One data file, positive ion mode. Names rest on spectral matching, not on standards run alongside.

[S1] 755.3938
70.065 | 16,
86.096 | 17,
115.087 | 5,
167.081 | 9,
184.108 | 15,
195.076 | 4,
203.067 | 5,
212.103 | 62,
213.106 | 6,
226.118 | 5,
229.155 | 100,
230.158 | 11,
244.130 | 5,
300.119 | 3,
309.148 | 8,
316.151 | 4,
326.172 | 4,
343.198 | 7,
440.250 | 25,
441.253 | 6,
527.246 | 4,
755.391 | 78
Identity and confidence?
Likely formula C33H54N8O12 ([M+H]+, ion C33H55N8O12+). Elutes at 275 s.
Annotated peaks: 755.391 precursor; 527.246 C22H35N6O9+; 309.148 C20H21O3+; 229.155 C11H21N2O3+; 226.118 C10H16N3O3+; 212.103 C9H14N3O3+; 203.067 C8H7N6O+; 195.076 C9H11N2O3+; 184.108 C8H14N3O2+; 167.081 C8H11N2O2+; 115.087 C5H11N2O+; 86.096 C5H12N+; 70.065 C4H8N+

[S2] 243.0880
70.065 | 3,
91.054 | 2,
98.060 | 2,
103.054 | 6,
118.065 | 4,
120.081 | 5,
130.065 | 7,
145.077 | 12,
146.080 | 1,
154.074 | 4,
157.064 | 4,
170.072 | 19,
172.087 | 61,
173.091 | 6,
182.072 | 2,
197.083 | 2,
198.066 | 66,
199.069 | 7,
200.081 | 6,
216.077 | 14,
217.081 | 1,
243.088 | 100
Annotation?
Level 2: lumichrome | C12H10N4O2 | [M+H]+ | Cc1cc2nc3[nH]c(=O)[nH]c(=O)c3nc2cc1C. Elutes at 288 s.
Annotated peaks: 243.088 precursor; 216.077 C11H10N3O2+; 198.066 C11H8N3O+; 197.083 C11H9N4+; 182.072 C11H8N3+; 172.087 C10H10N3+; 170.072 C10H8N3+; 145.077 C9H9N2+; 130.065 C9H8N+; 118.065 C8H8N+; 103.054 C8H7+; 91.054 C7H7+

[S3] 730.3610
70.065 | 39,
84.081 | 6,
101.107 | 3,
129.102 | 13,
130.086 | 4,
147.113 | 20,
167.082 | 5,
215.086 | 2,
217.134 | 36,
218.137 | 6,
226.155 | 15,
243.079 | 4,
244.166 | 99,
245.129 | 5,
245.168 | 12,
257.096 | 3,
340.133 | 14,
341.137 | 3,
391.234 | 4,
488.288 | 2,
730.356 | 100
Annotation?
Likely formula C35H51N7O8S ([M+H]+, ion C35H52N7O8S+). Elutes at 289 s.
Annotated peaks: 730.356 precursor; 245.129 C14H17N2O2+; 244.166 C11H22N3O3+; 243.079 C10H15N2O3S+; 226.155 C11H20N3O2+; 217.134 C13H17N2O+; 167.082 C8H11N2O2+; 147.113 C6H15N2O2+; 129.102 C6H13N2O+; 84.081 C5H10N+; 70.065 C4H8N+

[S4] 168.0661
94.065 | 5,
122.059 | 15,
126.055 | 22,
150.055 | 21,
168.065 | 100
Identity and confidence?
Likely formula C8H9NO3 ([M+H]+, ion C8H10NO3+). Elutes at 291 s.
Candidates for C8H9NO3 [M+H]+, with the chance of each: 2-acetyl-3-hydroxy-1-methylpyridin-4-one, CC(=O)c1c(O)c(=O)ccn1C: 0.06; Pyridoxal, Cc1ncc(CO)c(C=O)c1O: 0.05; not listed: 0.89
Annotated peaks: 168.065 precursor; 150.055 C8H8NO2+; 126.055 C6H8NO2+; 122.059 C7H8NO+; 94.065 C6H8N+

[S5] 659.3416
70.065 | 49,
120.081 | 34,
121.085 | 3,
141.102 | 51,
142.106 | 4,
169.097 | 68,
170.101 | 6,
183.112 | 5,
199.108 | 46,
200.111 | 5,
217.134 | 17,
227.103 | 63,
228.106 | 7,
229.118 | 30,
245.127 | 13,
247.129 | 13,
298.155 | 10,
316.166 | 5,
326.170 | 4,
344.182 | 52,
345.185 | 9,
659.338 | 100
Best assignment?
Likely formula C32H46N6O9 ([M+H]+, ion C32H47N6O9+). Elutes at 298 s.
Candidates for C32H46N6O9 [M+H]+, with the chance of each: CC(N)C(=O)N1CCCC1C(=O)NC(Cc1ccccc1)C(=O)N1CCCC1C(=O)NC(CCC(=O)O)C(=O)NC(C(=O)O)C(C)C (in silico): 0.24; not listed: 0.76
Annotated peaks: 659.338 precursor; 344.182 C15H26N3O6+; 326.170 C15H24N3O5+; 316.166 C17H22N3O3+; 298.155 C17H20N3O2+; 247.129 C10H19N2O5+; 229.118 C10H17N2O4+; 227.103 C10H15N2O4+; 217.134 C13H17N2O+; 199.108 C9H15N2O3+; 183.112 C9H15N2O2+; 169.097 C8H13N2O2+; 141.102 C7H13N2O+; 120.081 C8H10N+; 70.065 C4H8N+

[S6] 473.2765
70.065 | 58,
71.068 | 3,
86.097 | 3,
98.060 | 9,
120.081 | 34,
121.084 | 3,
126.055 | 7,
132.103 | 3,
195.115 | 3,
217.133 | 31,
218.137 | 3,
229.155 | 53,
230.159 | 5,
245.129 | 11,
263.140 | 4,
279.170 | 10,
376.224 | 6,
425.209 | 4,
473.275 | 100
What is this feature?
Likely formula C25H36N4O5 ([M+H]+, ion C25H37N4O5+). Elutes at 311 s.
Candidates for C25H36N4O5 [M+H]+, with the chance of each: CCC(C)C(NC(=O)C1CCCN1C(=O)C(Cc1ccccc1)NC(=O)C1CCCN1)C(=O)O (in silico): 0.16; CC(C)CC(NC(=O)C1CCCN1C(=O)C(Cc1ccccc1)NC(=O)C1CCCN1)C(=O)O (in silico): 0.05; not listed: 0.79
Annotated peaks: 473.275 precursor; 376.224 C20H30N3O4+; 279.170 C15H23N2O3+; 245.129 C14H17N2O2+; 229.155 C11H21N2O3+; 217.133 C13H17N2O+; 132.103 C6H14NO2+; 126.055 C6H8NO2+; 120.081 C8H10N+; 98.060 C5H8NO+; 86.097 C5H12N+; 70.065 C4H8N+

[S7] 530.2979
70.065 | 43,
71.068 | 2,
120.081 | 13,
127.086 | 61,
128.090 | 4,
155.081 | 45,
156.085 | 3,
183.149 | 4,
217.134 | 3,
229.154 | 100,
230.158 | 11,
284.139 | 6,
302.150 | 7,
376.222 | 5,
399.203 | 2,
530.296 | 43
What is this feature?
Likely formula C27H39N5O6 ([M+H]+, ion C27H40N5O6+). Elutes at 316 s.
Candidates for C27H39N5O6 [M+H]+, with the chance of each: CCC(C)C(NC(=O)C1CCCN1C(=O)C(Cc1ccccc1)NC(=O)C1CCCN1C(=O)CN)C(=O)O: 0.49; CC(C)CC(NC(=O)C1CCCN1C(=O)C(Cc1ccccc1)NC(=O)C1CCCN1C(=O)CN)C(=O)O: 0.21; not listed: 0.30
Annotated peaks: 530.296 precursor; 376.222 C20H30N3O4+; 302.150 C16H20N3O3+; 284.139 C16H18N3O2+; 229.154 C11H21N2O3+; 155.081 C7H11N2O2+; 127.086 C6H11N2O+; 120.081 C8H10N+; 70.065 C4H8N+

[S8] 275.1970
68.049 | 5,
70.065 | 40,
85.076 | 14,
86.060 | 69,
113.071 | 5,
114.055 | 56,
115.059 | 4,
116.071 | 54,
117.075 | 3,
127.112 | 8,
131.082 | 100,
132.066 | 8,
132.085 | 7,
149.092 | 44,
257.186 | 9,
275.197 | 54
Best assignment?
Likely formula C13H26N2O4 ([M+H]+, ion C13H27N2O4+). Elutes at 323 s.
Candidates for C13H26N2O4 [M+H]+, with the chance of each: CCCCCCCC(=O)N(O)CCCC(N)C(=O)O (in silico): 0.13; not listed: 0.87
Annotated peaks: 275.197 precursor; 257.186 C13H25N2O3+; 149.092 C5H13N2O3+; 132.066 C5H10NO3+; 131.082 C5H11N2O2+; 127.112 C8H15O+; 116.071 C5H10NO2+; 114.055 C5H8NO2+; 113.071 C5H9N2O+; 86.060 C4H8NO+; 85.076 C4H9N2+; 70.065 C4H8N+; 68.049 C4H6N+

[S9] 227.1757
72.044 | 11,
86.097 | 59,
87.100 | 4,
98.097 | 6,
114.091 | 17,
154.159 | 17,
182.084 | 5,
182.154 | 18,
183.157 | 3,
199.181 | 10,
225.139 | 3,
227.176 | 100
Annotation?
Composition C12H23N2O2+; not identified further. Elutes at 324 s.
Annotated peaks: 227.176 precursor; 199.181 C11H23N2O+; 182.154 C11H20NO+; 154.159 C10H20N+; 114.091 C6H12NO+; 98.097 C6H12N+; 86.097 C5H12N+; 72.044 C3H6NO+

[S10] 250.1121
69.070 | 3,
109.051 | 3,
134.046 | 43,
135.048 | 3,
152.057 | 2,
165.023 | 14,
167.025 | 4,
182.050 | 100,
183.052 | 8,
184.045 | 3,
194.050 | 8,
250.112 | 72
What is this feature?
Likely formula C11H15N5S ([M+H]+, ion C11H16N5S+). Elutes at 401 s.
Candidates for C11H15N5S [M+H]+, with the chance of each: N-(3-methylbut-2-enyl)-2-methylsulfanyl-7H-purin-6-amine, CSc1nc(NCC=C(C)C)c2[nH]cnc2n1: 0.34; not listed: 0.66
Annotated peaks: 250.112 precursor; 194.050 C7H8N5S+; 182.050 C6H8N5S+; 165.023 C6H5N4S+; 134.046 C5H4N5+

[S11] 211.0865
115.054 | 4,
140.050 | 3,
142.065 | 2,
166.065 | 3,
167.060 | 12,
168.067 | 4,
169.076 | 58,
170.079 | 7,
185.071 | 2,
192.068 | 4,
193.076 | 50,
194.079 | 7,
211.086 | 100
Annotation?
1-acetyl beta carboline, C13H10N2O, [M+H]+, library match (level 2). SMILES c12[nH]c3ccccc3c1ccnc2C(C)=O. Elutes at 429 s.
Annotated peaks: 211.086 precursor; 193.076 C13H9N2+; 185.071 C11H9N2O+; 169.076 C11H9N2+; 167.060 C11H7N2+; 166.065 C12H8N+

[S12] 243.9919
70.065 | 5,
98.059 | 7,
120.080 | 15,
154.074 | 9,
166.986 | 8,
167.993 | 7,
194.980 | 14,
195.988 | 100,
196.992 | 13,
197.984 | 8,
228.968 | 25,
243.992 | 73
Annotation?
Likely formula C9H9NOS3 ([M+H]+, ion C9H10NOS3+). Elutes at 439 s.
Candidates for C9H9NOS3 [M+H]+, with the chance of each: CSc1c(O)cc2scnc2c1SC (in silico): 0.07; CSc1nc2ccc(O)c(SC)c2s1 (in silico): 0.04; not listed: 0.89
Annotated peaks: 243.992 precursor; 228.968 C8H7NOS3+•; 195.988 C8H6NOS2+; 194.980 C8H5NOS2+•; 167.993 C7H6NS2+; 120.080 C8H10N+; 98.059 C5H8NO+

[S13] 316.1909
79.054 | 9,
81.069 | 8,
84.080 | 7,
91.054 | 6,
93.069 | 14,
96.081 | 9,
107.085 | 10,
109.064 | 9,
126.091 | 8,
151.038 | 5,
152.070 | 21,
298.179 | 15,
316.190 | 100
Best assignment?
Likely formula C19H25NO3 ([M+H]+, ion C19H26NO3+). Elutes at 446 s.
Candidates for C19H25NO3 [M+H]+, with the chance of each: CC1CCCC2C=CC(C)C(C)(C3=CC(=O)C(=CN)C(=O)O3)C12: 0.08; CCNC=C1C(=O)C=C(C2C(C)C=CC3CCCCC32)OC1=O: 0.08; not listed: 0.84
Annotated peaks: 316.190 precursor; 298.179 C19H24NO2+; 152.070 C8H10NO2+; 151.038 C8H7O3+; 126.091 C7H12NO+; 109.064 C7H9O+; 107.085 C8H11+; 96.081 C6H10N+; 93.069 C7H9+; 91.054 C7H7+; 84.080 C5H10N+; 81.069 C6H9+; 79.054 C6H7+

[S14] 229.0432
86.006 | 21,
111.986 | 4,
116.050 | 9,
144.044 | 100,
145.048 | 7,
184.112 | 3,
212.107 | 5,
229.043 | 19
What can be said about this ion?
Likely formula C12H8N2OS ([M+H]+, ion C12H9N2OS+). Elutes at 451 s.
Candidates for C12H8N2OS [M+H]+, with the chance of each: Indothiazinone, O=C(c1nccs1)c1c[nH]c2ccccc12: 0.30; O=C(c1cncs1)c1c[nH]c2ccccc12 (in silico): 0.06; not listed: 0.64
Annotated peaks: 229.043 precursor; 144.044 C9H6NO+; 116.050 C8H6N+; 86.006 C3H4NS+

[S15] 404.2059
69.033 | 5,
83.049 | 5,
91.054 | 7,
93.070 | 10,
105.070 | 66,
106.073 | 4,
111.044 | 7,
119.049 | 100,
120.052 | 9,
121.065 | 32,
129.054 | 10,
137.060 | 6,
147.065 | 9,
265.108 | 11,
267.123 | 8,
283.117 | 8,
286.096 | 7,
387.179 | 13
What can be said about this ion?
Likely formula C22H26O6 ([M+NH4]+, ion C22H30NO6+). Elutes at 518 s.
Candidates for C22H26O6 [M+NH4]+, with the chance of each: Cc1ccc(C2OC3COC(c4ccc(C)cc4)OC3C(C(O)CO)O2)cc1: 0.44; Cc1ccc(C2OCC(C(O)C(O)C3COC(c4ccc(C)cc4)O3)O2)cc1: 0.07; Cc1ccc(C2OCC(C3OC(c4ccc(C)cc4)OC3C(O)CO)O2)cc1: 0.04; Cc1cccc(C2OC3COC(c4cccc(C)c4)OC3C(C(O)CO)O2)c1: 0.03; not listed: 0.42
Annotated peaks: 387.179 C22H27O6+; 283.117 C14H19O6+; 267.123 C14H19O5+; 265.108 C14H17O5+; 147.065 C6H11O4+; 137.060 C8H9O2+; 129.054 C6H9O3+; 121.065 C8H9O+; 119.049 C8H7O+; 111.044 C6H7O2+; 105.070 C8H9+; 93.070 C7H9+; 91.054 C7H7+; 83.049 C5H7O+; 69.033 C4H5O+

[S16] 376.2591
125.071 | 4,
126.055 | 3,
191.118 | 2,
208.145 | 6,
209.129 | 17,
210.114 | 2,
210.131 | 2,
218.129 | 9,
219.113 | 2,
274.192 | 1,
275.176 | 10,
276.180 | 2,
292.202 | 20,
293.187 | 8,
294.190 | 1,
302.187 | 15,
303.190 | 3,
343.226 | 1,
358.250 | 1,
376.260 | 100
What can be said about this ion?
Composition C21H34N3O3+; not identified further. Likely class: Benzene and substituted derivatives. Elutes at 542 s.
Annotated peaks: 376.260 precursor; 302.187 C17H24N3O2+; 293.187 C19H23N3+•; 292.202 C16H26N3O2+; 275.176 C16H23N2O2+; 274.192 C16H24N3O+; 219.113 C12H15N2O2+; 218.129 C12H16N3O+; 209.129 C11H17N2O2+; 208.145 C11H18N3O+; 191.118 C11H15N2O+; 126.055 C6H8NO2+; 125.071 C6H9N2O+

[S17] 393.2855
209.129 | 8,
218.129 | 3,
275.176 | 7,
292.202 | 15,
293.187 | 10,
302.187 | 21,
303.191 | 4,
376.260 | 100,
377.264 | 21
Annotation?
Composition C21H37N4O3+; not identified further. Likely class: Benzene and substituted derivatives. Elutes at 543 s.
Annotated peaks: 376.260 C21H34N3O3+; 302.187 C19H26O3+•; 293.187 C16H25N2O3+; 292.202 C16H26N3O2+; 275.176 C16H23N2O2+; 209.129 C11H17N2O2+

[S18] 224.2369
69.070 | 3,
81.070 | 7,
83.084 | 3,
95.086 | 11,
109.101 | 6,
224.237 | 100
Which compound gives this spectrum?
Composition C15H30N+; not identified further. Elutes at 553 s.
Annotated peaks: 224.237 precursor; 109.101 C8H13+; 95.086 C7H11+; 81.070 C6H9+; 69.070 C5H9+

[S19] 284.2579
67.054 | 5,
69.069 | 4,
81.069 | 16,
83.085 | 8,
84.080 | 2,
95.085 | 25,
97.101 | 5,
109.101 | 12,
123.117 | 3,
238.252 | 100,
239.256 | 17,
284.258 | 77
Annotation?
Likely formula C17H33NO2 ([M+H]+, ion C17H34NO2+). Elutes at 590 s.
Candidates for C17H33NO2 [M+H]+, with the chance of each: CCCCCCCCCCCC1CCCC(C(=O)O)N1 (in silico): 0.09; CCCCCCC=CCCCCCCCC(N)C(=O)O (in silico): 0.08; 5-dodecylpyrrolidine-2-carboxylic acid, CCCCCCCCCCCCC1CCC(C(=O)O)N1: 0.08; not listed: 0.75
Annotated peaks: 284.258 precursor; 238.252 C16H32N+; 109.101 C8H13+; 97.101 C7H13+; 95.085 C7H11+; 83.085 C6H11+; 81.069 C6H9+; 67.054 C5H7+

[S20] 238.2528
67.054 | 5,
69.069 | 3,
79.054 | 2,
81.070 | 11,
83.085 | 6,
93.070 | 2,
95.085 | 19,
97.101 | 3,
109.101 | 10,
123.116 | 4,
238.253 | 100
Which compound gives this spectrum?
Composition C16H32N+; not identified further. Elutes at 592 s.
Annotated peaks: 238.253 precursor; 123.116 C9H15+; 109.101 C8H13+; 97.101 C7H13+; 95.085 C7H11+; 93.070 C7H9+; 83.085 C6H11+; 81.070 C6H9+; 79.054 C6H7+; 69.069 C5H9+; 67.054 C5H7+

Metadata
Source: Burkholderia
Acquired on: impact
Sample: time: 48 h; medium: LB; extract: ethyl acetate; strain: Burkholderia multivorans ATCC 17616
Project: Burkholderia trimethoprim LB
